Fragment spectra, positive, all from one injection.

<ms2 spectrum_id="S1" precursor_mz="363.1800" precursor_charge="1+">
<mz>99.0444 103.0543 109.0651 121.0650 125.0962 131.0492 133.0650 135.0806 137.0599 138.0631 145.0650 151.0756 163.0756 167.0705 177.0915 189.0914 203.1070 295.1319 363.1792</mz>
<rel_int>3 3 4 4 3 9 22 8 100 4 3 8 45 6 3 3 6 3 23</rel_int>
<ion>"" "" "C7H9O+" "C8H9O+" "" "C9H7O+" "C9H9O+" "" "C8H9O2+" "" "" "C9H11O2+" "C10H11O2+" "C9H11O3+ loss of C11H16O3" "" "" "C13H15O2+ loss of C7H12O4" "" "precursor"</ion>
</ms2>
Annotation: Composition C20H27O6+; not identified further. (p = 1.00). RT = 156 s

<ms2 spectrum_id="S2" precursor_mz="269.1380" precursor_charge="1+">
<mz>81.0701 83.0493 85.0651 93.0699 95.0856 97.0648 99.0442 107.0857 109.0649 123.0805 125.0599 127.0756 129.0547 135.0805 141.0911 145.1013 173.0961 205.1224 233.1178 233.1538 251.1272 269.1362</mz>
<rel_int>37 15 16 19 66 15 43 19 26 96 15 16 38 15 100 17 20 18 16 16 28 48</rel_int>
<ion>"C6H9+ loss of C8H12O5" "C5H7O+ loss of C9H14O4" "C5H9O+ loss of C9H12O4" "C7H9+ loss of C7H12O5" "C7H11+ loss of C7H10O5" "C6H9O+ loss of C8H12O4" "C5H7O2+ loss of C9H14O3" "C8H11+ loss of C6H10O5" "C7H9O+ loss of C7H12O4" "" "C7H9O2+ loss of C7H12O3" "C7H11O2+ loss of C7H10O3" "C6H9O3+ loss of C8H12O2" "" "C8H13O2+ loss of C6H8O3" "C11H13+ loss of C3H8O5" "C12H13O+ loss of C2H8O4" "C13H17O2+ loss of CH2O2 + H2O" "C14H17O3+ loss of 2 H2O" "" "C14H19O4+ loss of H2O" "precursor"</ion>
</ms2>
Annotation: Precursor ion composition C14H21O5+; no structure assigned. RT = 145 s

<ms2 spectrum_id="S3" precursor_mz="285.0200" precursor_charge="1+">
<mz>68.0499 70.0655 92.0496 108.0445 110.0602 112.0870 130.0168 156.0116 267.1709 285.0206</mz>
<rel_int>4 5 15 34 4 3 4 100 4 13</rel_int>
<ion>"C4H6N+" "" "C6H6N+ loss of C4H4ClN3O2S" "C6H6NO+ loss of C4H4ClN3OS" "C6H8NO+ loss of C4H2ClN3OS" "" "C4H5ClN3+ loss of C6H5NO2S" "C6H6NO2S+ loss of C4H4ClN3" "" "precursor"</ion>
</ms2>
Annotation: C10H9ClN4O2S, seen as [M+H]+. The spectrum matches Sulfachloropyridazine, Nc1ccc(S(=O)(=O)Nc2ccc(Cl)nn2)cc1 (MSI level 2). Alternative with the same formula: Sulfaclozine (Nc1ccc(S(=O)(=O)Nc2cncc(Cl)n2)cc1). Compound class: Benzenoids / Benzene and substituted derivatives. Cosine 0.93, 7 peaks. RT = 146 s

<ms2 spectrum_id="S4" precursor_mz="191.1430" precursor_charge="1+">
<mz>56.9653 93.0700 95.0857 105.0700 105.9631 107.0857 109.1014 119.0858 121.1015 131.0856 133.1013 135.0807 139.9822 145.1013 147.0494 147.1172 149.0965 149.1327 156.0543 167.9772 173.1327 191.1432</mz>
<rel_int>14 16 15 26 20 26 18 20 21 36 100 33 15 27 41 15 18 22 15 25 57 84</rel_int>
<ion>"" "C7H9+ loss of C6H10O" "C7H11+ loss of C6H8O" "C8H9+ loss of C5H10O" "" "C8H11+ loss of C5H8O" "C8H13+ loss of C5H6O" "C9H11+ loss of C4H8O" "" "C10H11+ loss of C3H8O" "" "" "" "C11H13+ loss of C2H6O" "" "C11H15+ loss of C2H4O" "C10H13O+ loss of C3H6" "C11H17+ loss of C2H2O" "" "" "C13H17+ loss of H2O" "precursor"</ion>
</ms2>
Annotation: Composition C13H19O+; not identified further. (p = 1.00). RT = 149 s

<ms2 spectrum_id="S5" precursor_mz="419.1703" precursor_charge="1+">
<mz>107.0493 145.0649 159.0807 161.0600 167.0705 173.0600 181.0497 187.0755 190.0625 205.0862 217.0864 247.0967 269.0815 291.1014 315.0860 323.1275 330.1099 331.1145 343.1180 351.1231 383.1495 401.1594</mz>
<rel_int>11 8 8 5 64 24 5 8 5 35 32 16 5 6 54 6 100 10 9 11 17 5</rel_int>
<ion>"C7H7O+" "C10H9O+" "" "" "C9H11O3+" "C11H9O2+" "C9H9O4+" "C12H11O2+" "" "C12H13O3+" "C13H13O3+" "C14H15O4+ loss of C8H12O4" "" "C19H15O3+ loss of C3H12O5" "C17H15O6+ loss of C5H12O2" "" "C18H18O6+•" "" "C19H19O6+ loss of C3H8O2" "C21H19O5+ loss of CH8O3" "" ""</ion>
</ms2>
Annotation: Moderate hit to syringaresinol, COc1cc(C2OCC3C(c4cc(OC)c(O)c(OC)c4)OCC23)cc(OC)c1O; C22H26O8 as [M+H]+. The formula is firmer than the structure. RT = 159 s

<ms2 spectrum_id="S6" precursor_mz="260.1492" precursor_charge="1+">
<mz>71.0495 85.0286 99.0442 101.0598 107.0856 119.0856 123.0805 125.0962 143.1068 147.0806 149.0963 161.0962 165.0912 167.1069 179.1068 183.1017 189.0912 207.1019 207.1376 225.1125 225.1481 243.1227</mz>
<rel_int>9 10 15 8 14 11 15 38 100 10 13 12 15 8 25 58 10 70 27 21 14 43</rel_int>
<ion>"C4H7O+ loss of C8H15NO4" "C4H5O2+ loss of C8H17NO3" "C5H7O2+ loss of C7H15NO3" "C5H9O2+ loss of C7H13NO3" "C8H11+ loss of C4H11NO5" "C9H11+ loss of C3H11NO5" "" "" "C8H15O2+ loss of C4H7NO3" "C10H11O+ loss of C2H11NO4" "C10H13O+ loss of C2H9NO4" "C11H13O+ loss of CH9NO4" "C10H13O2+ loss of C2H9NO3" "C10H15O2+ loss of C2H7NO3" "C11H15O2+ loss of CH7NO3" "C10H15O3+ loss of C2H7NO2" "C12H13O2+ loss of H9NO3" "C12H15O3+ loss of 2 H2O + NH3" "" "C12H17O4+ loss of H2O + NH3" "" "C12H19O5+ loss of NH3"</ion>
</ms2>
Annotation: Composition C12H22NO5+; not identified further. (p = 1.00). RT = 144 s

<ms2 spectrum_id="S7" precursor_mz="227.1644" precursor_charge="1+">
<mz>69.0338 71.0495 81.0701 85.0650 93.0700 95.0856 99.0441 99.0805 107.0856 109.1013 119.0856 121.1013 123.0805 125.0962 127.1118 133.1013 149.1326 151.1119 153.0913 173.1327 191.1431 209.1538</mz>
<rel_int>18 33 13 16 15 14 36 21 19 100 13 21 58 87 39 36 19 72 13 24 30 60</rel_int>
<ion>"C4H5O+ loss of C9H18O2" "C4H7O+ loss of C9H16O2" "C6H9+ loss of C7H14O3" "C5H9O+ loss of C8H14O2" "C7H9+ loss of C6H14O3" "C7H11+ loss of C6H12O3" "C5H7O2+ loss of C8H16O" "C6H11O+ loss of C7H12O2" "C8H11+ loss of C5H12O3" "C8H13+ loss of C5H10O3" "C9H11+ loss of C4H12O3" "" "" "" "C8H15O+ loss of C5H8O2" "" "C11H17+ loss of C2H6O3" "C10H15O+ loss of C3H8O2" "C9H13O2+ loss of C4H10O" "C13H17+ loss of 3 H2O" "C13H19O+ loss of 2 H2O" "C13H21O2+ loss of H2O"</ion>
</ms2>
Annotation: Likely formula C13H22O3 ([M+H]+, ion C13H23O3+). (p = 0.88). RT = 155 s.
Structure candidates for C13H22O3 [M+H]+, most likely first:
6,6-dimethyl-2,5,10-undecanetrione, CC(=O)CCCC(C)(C)C(=O)CCC(C)=O: 19%
none of these: 81%

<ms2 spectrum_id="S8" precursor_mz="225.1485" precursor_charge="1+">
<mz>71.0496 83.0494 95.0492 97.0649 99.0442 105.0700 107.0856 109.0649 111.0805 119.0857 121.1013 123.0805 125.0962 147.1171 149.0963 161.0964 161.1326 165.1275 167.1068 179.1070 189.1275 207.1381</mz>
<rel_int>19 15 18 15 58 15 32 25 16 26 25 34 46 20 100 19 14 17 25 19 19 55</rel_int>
<ion>"C4H7O+ loss of C9H14O2" "C5H7O+ loss of C8H14O2" "C6H7O+ loss of C7H14O2" "C6H9O+ loss of C7H12O2" "C5H7O2+ loss of C8H14O" "C8H9+ loss of C5H12O3" "C8H11+ loss of C5H10O3" "C7H9O+ loss of C6H12O2" "C7H11O+ loss of C6H10O2" "C9H11+ loss of C4H10O3" "" "" "" "C11H15+ loss of C2H6O3" "C10H13O+ loss of C3H8O2" "C11H13O+ loss of C2H8O2" "C12H17+ loss of CH2O2 + H2O" "C11H17O+ loss of C2H4O2" "C10H15O2+ loss of C3H6O" "C11H15O2+ loss of C2H6O" "C13H17O+ loss of 2 H2O" "C13H19O2+ loss of H2O"</ion>
</ms2>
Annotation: Composition C13H21O3+; not identified further. (p = 1.00). RT = 144 s

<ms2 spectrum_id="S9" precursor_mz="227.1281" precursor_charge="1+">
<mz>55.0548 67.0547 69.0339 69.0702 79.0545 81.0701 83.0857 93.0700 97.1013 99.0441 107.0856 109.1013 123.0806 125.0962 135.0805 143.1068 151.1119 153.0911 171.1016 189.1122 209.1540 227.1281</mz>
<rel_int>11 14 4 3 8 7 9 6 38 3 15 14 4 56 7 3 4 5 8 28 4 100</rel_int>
<ion>"C4H7+ loss of C8H12O4" "C5H7+ loss of C7H12O4" "C4H5O+ loss of C8H14O3" "C5H9+ loss of C7H10O4" "C6H7+ loss of C6H12O4" "C6H9+ loss of C6H10O4" "C6H11+ loss of C6H8O4" "C7H9+ loss of C5H10O4" "C7H13+ loss of C5H6O4" "C5H7O2+ loss of C7H12O2" "C8H11+ loss of C4H8O4" "C8H13+ loss of C4H6O4" "" "" "" "C8H15O2+ loss of C4H4O2" "C10H15O+ loss of C2H4O3" "C9H13O2+ loss of C3H6O2" "C9H15O3+ loss of C3H4O" "C9H17O4+ loss of C3H2" "" "precursor"</ion>
</ms2>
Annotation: Composition C12H19O4+; not identified further. (p = 1.00). RT = 157 s

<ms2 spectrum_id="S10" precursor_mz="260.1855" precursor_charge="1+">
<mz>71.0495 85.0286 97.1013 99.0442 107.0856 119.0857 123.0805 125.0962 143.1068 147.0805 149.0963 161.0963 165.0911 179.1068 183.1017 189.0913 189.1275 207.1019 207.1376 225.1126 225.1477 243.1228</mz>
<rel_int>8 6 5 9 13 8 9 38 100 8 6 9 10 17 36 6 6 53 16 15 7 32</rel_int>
<ion>"C4H7O+ loss of C9H19NO3" "C4H5O2+ loss of C9H21NO2" "C7H13+ loss of C6H13NO4" "C5H7O2+ loss of C8H19NO2" "C8H11+ loss of C5H15NO4" "C9H11+ loss of C4H15NO4" "" "" "C8H15O2+ loss of C5H11NO2" "C10H11O+ loss of C3H15NO3" "C10H13O+ loss of C3H13NO3" "C11H13O+ loss of C2H13NO3" "C10H13O2+ loss of C3H13NO2" "C11H15O2+ loss of C2H11NO2" "C10H15O3+ loss of C3H11NO" "" "C13H17O+ loss of H9NO3" "" "C13H19O2+ loss of 2 H2O + NH3" "" "C13H21O3+ loss of H2O + NH3" ""</ion>
</ms2>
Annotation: Likely formula C13H22O4 ([M+NH4]+, ion C13H26NO4+). (p = 0.92). RT = 145 s

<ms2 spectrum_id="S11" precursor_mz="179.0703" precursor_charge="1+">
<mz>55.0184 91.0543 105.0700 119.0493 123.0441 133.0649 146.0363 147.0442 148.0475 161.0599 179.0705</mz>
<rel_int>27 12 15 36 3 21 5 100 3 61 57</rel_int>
<ion>"C3H3O+ loss of C7H8O2" "C7H7+ benzyl/tropylium" "C8H9+ loss of C2H2O3" "C8H7O+ loss of C2H4O2" "C7H7O2+ loss of C3H4O" "C9H9O+ loss of CH2O2" "" "C9H7O2+ coumaroyl acylium" "" "C10H9O2+ loss of H2O" "precursor"</ion>
</ms2>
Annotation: C10H10O3, seen as [M+H]+. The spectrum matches Coniferyl aldehyde, C(=CC=O)c1ccc(O)c(OC)c1 (MSI level 2). Compound class: Benzenoids > Phenols. RT = 161 s

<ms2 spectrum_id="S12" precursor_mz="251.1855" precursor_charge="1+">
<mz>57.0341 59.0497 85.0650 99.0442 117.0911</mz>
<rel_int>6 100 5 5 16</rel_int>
<ion>"C3H5O+ loss of C9H22O4" "C3H7O+ loss of C9H20O4" "C5H9O+ loss of C7H18O4" "C5H7O2+ loss of C7H20O3" "C6H13O2+ loss of C6H14O3"</ion>
</ms2>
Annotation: Likely formula C12H26O5 ([M+H]+, ion C12H27O5+). Class: Organooxygen compounds. (p = 0.98). RT = 144 s.
Structure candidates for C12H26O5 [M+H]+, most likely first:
Tetrapropylene glycol, CC(O)COC(C)COC(C)COC(C)CO: 48%
CC(O)COCC(C)OC(C)COCC(C)O: 5%
1-[2-[2-(2-hydroxypropoxy)propoxy]propoxy]propan-2-ol, CC(O)COCC(C)OCC(C)OCC(C)O: 4%
CC(O)COC(C)COCC(C)OCC(C)O: 4%
none of these: 39%

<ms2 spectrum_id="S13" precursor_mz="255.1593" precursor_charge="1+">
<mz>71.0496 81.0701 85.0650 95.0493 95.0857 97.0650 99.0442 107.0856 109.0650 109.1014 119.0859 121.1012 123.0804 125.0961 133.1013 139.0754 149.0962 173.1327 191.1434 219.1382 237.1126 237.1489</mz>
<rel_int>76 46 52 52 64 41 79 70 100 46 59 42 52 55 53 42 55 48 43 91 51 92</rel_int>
<ion>"C4H7O+ loss of C10H16O3" "C6H9+ loss of C8H14O4" "C5H9O+ loss of C9H14O3" "C6H7O+ loss of C8H16O3" "C7H11+ loss of C7H12O4" "C6H9O+ loss of C8H14O3" "C5H7O2+ loss of C9H16O2" "C8H11+ loss of C6H12O4" "C7H9O+ loss of C7H14O3" "C8H13+ loss of C6H10O4" "C9H11+ loss of C5H12O4" "" "" "" "" "C8H11O2+ loss of C6H12O2" "C10H13O+ loss of C4H10O3" "C13H17+ loss of CH6O4" "C13H19O+ loss of CH2O2 + H2O" "C14H19O2+ loss of 2 H2O" "" "C14H21O3+ loss of H2O"</ion>
</ms2>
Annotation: Composition C14H23O4+; not identified further. (p = 0.96). RT = 157 s

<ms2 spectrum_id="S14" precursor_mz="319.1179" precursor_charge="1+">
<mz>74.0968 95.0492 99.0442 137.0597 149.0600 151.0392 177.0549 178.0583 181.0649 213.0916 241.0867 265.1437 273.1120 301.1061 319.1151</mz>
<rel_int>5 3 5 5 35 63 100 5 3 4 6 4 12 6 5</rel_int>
<ion>"" "" "C5H7O2+" "C8H9O2+ loss of C9H10O4" "C9H9O2+ loss of C8H10O4" "C8H7O3+ loss of C9H12O3" "C10H9O3+ loss of C7H10O3" "" "" "C14H13O2+ loss of C3H6O4" "C15H13O3+ loss of C2H6O3" "" "C16H17O4+ loss of CH2O2" "C17H17O5+ loss of H2O" "precursor"</ion>
</ms2>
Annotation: Likely formula C17H18O6 ([M+H]+, ion C17H19O6+). (p = 0.98). RT = 151 s.
Structure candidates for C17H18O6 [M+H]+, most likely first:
COc1cc(C(=O)C(CO)c2ccc(O)c(OC)c2)ccc1O: 41%
Erone, COc1cc(C(=O)C(CO)Oc2ccccc2OC)ccc1O: 18%
COc1ccc(C(=O)C(O)Cc2ccc(O)c(OC)c2)c(O)c1: 7%
COc1ccc(O)c(C(=O)C(CO)c2ccc(OC)c(O)c2)c1: 4%
none of these: 30%

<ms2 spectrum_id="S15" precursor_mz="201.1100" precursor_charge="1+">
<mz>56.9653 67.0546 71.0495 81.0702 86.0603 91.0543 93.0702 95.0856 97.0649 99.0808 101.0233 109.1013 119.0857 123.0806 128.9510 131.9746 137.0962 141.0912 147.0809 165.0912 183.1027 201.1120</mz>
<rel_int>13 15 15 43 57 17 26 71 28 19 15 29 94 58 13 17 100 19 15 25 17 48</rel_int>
<ion>"" "C5H7+ loss of C5H10O4" "C4H7O+ loss of C6H10O3" "C6H9+ loss of C4H8O4" "" "C7H7+ loss of C3H10O4" "C7H9+ loss of C3H8O4" "C7H11+ loss of C3H6O4" "C6H9O+ loss of C4H8O3" "C6H11O+ loss of C4H6O3" "C4H5O3+ loss of C6H12O" "C8H13+ loss of C2H4O4" "C9H11+ loss of CH6O4" "" "" "" "C9H13O+ loss of CH2O2 + H2O" "C8H13O2+ loss of C2H4O2" "C10H11O+ loss of 3 H2O" "C10H13O2+ loss of 2 H2O" "C10H15O3+ loss of H2O" "precursor"</ion>
</ms2>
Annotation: Composition C10H17O4+; not identified further. (p = 0.92). RT = 157 s

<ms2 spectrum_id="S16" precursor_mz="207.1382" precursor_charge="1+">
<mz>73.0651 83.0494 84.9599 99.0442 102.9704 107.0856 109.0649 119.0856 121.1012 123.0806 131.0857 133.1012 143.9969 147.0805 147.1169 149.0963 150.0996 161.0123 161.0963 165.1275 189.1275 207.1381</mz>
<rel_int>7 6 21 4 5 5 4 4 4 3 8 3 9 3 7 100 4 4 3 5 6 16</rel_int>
<ion>"C4H9O+ loss of C9H10O" "C5H7O+ loss of C8H12O" "" "C5H7O2+ loss of C8H12" "" "C8H11+ loss of C5H8O2" "C7H9O+ loss of C6H10O" "C9H11+ loss of C4H8O2" "" "" "C10H11+ loss of C3H8O2" "" "" "" "C11H15+ loss of C2H4O2" "C10H13O+ loss of C3H6O" "" "" "" "C11H17O+ loss of C2H2O" "C13H17O+ loss of H2O" "precursor"</ion>
</ms2>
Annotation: Composition C13H19O2+; not identified further. May be an in-source fragment. (p = 1.00). RT = 142 s

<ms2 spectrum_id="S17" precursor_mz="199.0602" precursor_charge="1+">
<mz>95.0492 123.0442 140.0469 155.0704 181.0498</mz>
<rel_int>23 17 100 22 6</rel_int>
<ion>"C6H7O+ loss of C3H4O4" "C7H7O2+ loss of C2H4O3" "C7H8O3+•" "C8H11O3+ loss of CO2" "C9H9O4+ loss of H2O"</ion>
</ms2>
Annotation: [M+H]+ of Syringic acid (C9H10O5); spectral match. COc1cc(C(=O)O)cc(OC)c1O. Compound class: Benzenoids > Benzene and substituted derivatives. RT = 148 s

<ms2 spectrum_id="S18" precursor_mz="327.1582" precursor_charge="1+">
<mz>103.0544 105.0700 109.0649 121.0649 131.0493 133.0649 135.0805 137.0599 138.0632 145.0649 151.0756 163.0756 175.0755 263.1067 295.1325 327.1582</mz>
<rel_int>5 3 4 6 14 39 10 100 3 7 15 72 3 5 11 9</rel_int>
<ion>"C8H7+" "" "" "C8H9O+" "C9H7O+ loss of C11H16O3" "C9H9O+ loss of C11H14O3" "" "C8H9O2+ loss of C12H14O2" "" "C10H9O+ loss of C10H14O3" "C9H11O2+ loss of C11H12O2" "C10H11O2+ loss of C10H12O2" "" "C18H15O2+ loss of C2H8O2" "C19H19O3+ loss of CH4O" "precursor"</ion>
</ms2>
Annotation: Composition C20H23O4+; not identified further. (p = 1.00). RT = 156 s

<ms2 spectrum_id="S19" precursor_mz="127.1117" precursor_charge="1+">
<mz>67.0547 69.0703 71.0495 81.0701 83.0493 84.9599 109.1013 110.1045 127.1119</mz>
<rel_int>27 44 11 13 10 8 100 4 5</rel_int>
<ion>"C5H7+ loss of C3H8O" "C5H9+ loss of C3H6O" "C4H7O+ loss of C4H8" "C6H9+ loss of C2H6O" "C5H7O+ loss of C3H8" "" "C8H13+ loss of H2O" "" "precursor"</ion>
</ms2>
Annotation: Composition C8H15O+; not identified further. (p = 1.00). RT = 149 s

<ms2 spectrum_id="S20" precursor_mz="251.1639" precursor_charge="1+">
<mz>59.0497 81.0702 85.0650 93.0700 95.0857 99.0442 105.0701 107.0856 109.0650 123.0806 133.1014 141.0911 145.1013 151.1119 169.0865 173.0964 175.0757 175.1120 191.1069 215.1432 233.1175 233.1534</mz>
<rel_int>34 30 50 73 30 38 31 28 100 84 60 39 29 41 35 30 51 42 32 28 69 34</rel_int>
<ion>"C3H7O+ loss of C12H16O2" "C6H9+ loss of C9H14O3" "C5H9O+ loss of C10H14O2" "C7H9+ loss of C8H14O3" "C7H11+ loss of C8H12O3" "C5H7O2+ loss of C10H16O" "C8H9+ loss of C7H14O3" "C8H11+ loss of C7H12O3" "C7H9O+ loss of C8H14O2" "" "" "C8H13O2+ loss of C7H10O" "C11H13+ loss of C4H10O3" "C10H15O+ loss of C5H8O2" "C9H13O3+ loss of C6H10" "C12H13O+ loss of C3H10O2" "" "C12H15O+ loss of C3H8O2" "C12H15O2+ loss of C3H8O" "C15H19O+ loss of 2 H2O" "" "C15H21O2+ loss of H2O"</ion>
</ms2>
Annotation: Composition C15H23O3+; not identified further. (p = 1.00). RT = 153 s

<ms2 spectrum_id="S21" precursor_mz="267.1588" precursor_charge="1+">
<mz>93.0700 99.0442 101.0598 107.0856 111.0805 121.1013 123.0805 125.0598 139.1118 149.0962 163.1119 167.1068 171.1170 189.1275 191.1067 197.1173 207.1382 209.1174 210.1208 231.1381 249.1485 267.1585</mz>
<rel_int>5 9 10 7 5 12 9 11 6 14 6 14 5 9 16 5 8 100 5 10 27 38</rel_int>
<ion>"C7H9+ loss of C8H14O4" "C5H7O2+ loss of C10H16O2" "C5H9O2+ loss of C10H14O2" "C8H11+ loss of C7H12O4" "C7H11O+ loss of C8H12O3" "" "" "C7H9O2+ loss of C8H14O2" "C9H15O+ loss of C6H8O3" "C10H13O+ loss of C5H10O3" "C11H15O+ loss of C4H8O3" "C10H15O2+ loss of C5H8O2" "C13H15+ loss of C2H8O4" "C13H17O+ loss of C2H6O3" "C12H15O2+ loss of C3H8O2" "C11H17O3+ loss of C4H6O" "C13H19O2+ loss of C2H4O2" "C12H17O3+ loss of C3H6O" "" "C15H19O2+ loss of 2 H2O" "C15H21O3+ loss of H2O" "precursor"</ion>
</ms2>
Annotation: Composition C15H23O4+; not identified further. (p = 1.00). RT = 160 s

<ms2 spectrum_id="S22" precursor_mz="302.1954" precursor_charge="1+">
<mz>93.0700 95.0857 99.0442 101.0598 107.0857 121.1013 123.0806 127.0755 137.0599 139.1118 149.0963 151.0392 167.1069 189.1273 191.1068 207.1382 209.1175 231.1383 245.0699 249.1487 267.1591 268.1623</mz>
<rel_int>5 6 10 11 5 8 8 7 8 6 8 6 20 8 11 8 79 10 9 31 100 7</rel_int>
<ion>"C7H9+" "C7H11+" "C5H7O2+" "C5H9O2+" "C8H11+ loss of C7H17NO5" "" "" "C7H11O2+ loss of C8H17NO3" "C8H9O2+ loss of C7H19NO3" "C9H15O+ loss of C6H13NO4" "C10H13O+ loss of C5H15NO4" "C8H7O3+ loss of C7H21NO2" "C10H15O2+ loss of C5H13NO3" "C13H17O+ loss of C2H11NO4" "C12H15O2+ loss of C3H13NO3" "C13H19O2+ loss of C2H9NO3" "C12H17O3+ loss of C3H11NO2" "C15H19O2+ loss of H9NO3" "" "C15H21O3+ loss of 2 H2O + NH3" "C15H23O4+ loss of H2O + NH3" ""</ion>
</ms2>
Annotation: Likely formula C15H24O5 ([M+NH4]+, ion C15H28NO5+). (p = 0.99). RT = 158 s

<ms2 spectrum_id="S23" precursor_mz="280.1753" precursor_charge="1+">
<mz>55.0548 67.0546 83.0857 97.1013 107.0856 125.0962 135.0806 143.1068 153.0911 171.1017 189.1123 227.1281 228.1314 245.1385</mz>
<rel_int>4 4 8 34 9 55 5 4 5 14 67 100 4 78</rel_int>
<ion>"C4H7+" "C5H7+" "C6H11+ loss of C6H15NO6" "C7H13+ loss of C5H13NO6" "C8H11+ loss of C4H15NO6" "" "" "C8H15O2+ loss of C4H11NO4" "C9H13O2+ loss of C3H13NO4" "C9H15O3+ loss of C3H11NO3" "C9H17O4+ loss of C3H9NO2" "C12H19O4+ loss of 2 H2O + NH3" "" "C12H21O5+ loss of H2O + NH3"</ion>
</ms2>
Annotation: Likely formula C12H22O6 ([M+NH4]+, ion C12H26NO6+). (p = 1.00). RT = 158 s

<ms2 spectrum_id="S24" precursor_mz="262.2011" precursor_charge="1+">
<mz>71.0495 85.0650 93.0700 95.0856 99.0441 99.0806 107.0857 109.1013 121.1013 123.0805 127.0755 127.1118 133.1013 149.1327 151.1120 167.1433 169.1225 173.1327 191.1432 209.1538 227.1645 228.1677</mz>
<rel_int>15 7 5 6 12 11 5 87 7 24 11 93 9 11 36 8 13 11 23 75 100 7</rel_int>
<ion>"C4H7O+ loss of C9H21NO3" "C5H9O+ loss of C8H19NO3" "C7H9+ loss of C6H19NO4" "C7H11+ loss of C6H17NO4" "C5H7O2+ loss of C8H21NO2" "C6H11O+ loss of C7H17NO3" "C8H11+ loss of C5H17NO4" "C8H13+ loss of C5H15NO4" "" "" "C7H11O2+ loss of C6H17NO2" "C8H15O+ loss of C5H13NO3" "" "C11H17+ loss of C2H11NO4" "C10H15O+ loss of C3H13NO3" "C11H19O+ loss of C2H9NO3" "C10H17O2+ loss of C3H11NO2" "C13H17+ loss of H11NO4" "C13H19O+ loss of H9NO3" "C13H21O2+ loss of 2 H2O + NH3" "C13H23O3+ loss of H2O + NH3" ""</ion>
</ms2>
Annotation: Likely formula C13H24O4 ([M+NH4]+, ion C13H28NO4+). (p = 0.99). RT = 148 s.
Structure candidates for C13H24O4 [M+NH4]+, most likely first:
CC(=O)CCC(O)C1(C)CCC(C(C)(C)O)O1: 11%
none of these: 89%

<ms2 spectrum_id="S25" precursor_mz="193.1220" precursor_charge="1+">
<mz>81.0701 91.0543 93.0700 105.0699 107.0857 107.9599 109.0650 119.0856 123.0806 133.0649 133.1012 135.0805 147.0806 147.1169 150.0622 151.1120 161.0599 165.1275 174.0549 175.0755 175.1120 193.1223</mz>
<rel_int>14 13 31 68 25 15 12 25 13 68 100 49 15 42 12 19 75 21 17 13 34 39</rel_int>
<ion>"C6H9+ loss of C6H8O2" "C7H7+ loss of C5H10O2" "C7H9+ loss of C5H8O2" "C8H9+ loss of C4H8O2" "C8H11+ loss of C4H6O2" "" "C7H9O+ loss of C5H8O" "C9H11+ loss of C3H6O2" "" "C9H9O+ loss of C3H8O" "" "" "C10H11O+ loss of C2H6O" "C11H15+ loss of CH2O2" "" "C10H15O+ loss of C2H2O" "" "C11H17O+ loss of CO" "" "" "C12H15O+ loss of H2O" "precursor"</ion>
</ms2>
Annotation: Composition C12H17O2+; not identified further. (p = 1.00). RT = 143 s.
Structure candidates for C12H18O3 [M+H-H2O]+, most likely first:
Jasmonic acid, CCC=CCC1C(=O)CCC1CC(=O)O: 11%
none of these: 89%

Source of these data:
Source: Homo sapiens
Acquired on: Q Exactive
Method: C18 positive ESI, Q Exactive
Extract: ethanol-water (9:1)
Material: nasal cavity
Clinical group: healthy
Study: Amerindians UrbanizationGradient
